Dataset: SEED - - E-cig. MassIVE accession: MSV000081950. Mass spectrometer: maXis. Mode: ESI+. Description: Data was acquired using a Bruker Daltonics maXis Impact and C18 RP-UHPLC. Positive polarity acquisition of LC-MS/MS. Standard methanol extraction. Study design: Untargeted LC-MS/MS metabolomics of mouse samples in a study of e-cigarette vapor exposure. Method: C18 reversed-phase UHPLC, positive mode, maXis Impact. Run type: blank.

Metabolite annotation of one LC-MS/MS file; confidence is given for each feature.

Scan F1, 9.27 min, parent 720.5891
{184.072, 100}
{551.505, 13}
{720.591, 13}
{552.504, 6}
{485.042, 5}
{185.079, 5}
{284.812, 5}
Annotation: Lipid: PC O-32:0 (C40H82NO7P, [M+H]+).
Peaks: 720.591: C40H83NO7P+ precursor; 185.079: C9H13O4+; 184.072: C5H15NO4P+

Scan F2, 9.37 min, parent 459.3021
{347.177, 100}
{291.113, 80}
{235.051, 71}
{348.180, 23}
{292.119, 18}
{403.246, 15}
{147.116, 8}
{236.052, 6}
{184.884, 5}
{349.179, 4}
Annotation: C28H44O3P+; most likely C28H43O3P as [M+H]+. No structure assigned. Class: Benzene and substituted derivatives. Confidence 0.91.
Possible structures for C28H43O3P [M+H]+ (probability): bis(2,4-ditert-butylphenyl) hydrogen phosphite, CC(C)(C)c1ccc(OP(O)Oc2ccc(C(C)(C)C)cc2C(C)(C)C)c(C(C)(C)C)c1: 49%; bis(3,5-ditert-butylphenyl) hydrogen phosphite, CC(C)(C)c1cc(OP(O)Oc2cc(C(C)(C)C)cc(C(C)(C)C)c2)cc(C(C)(C)C)c1: 3%; bis(3,4-ditert-butylphenyl) hydrogen phosphite, CC(C)(C)c1ccc(OP(O)Oc2ccc(C(C)(C)C)c(C(C)(C)C)c2)cc1C(C)(C)C: 3%; other: 45%
Peaks: 347.177: C20H28O3P+; 291.113: C16H20O3P+; 235.051: C12H12O3P+; 147.116: C11H15+
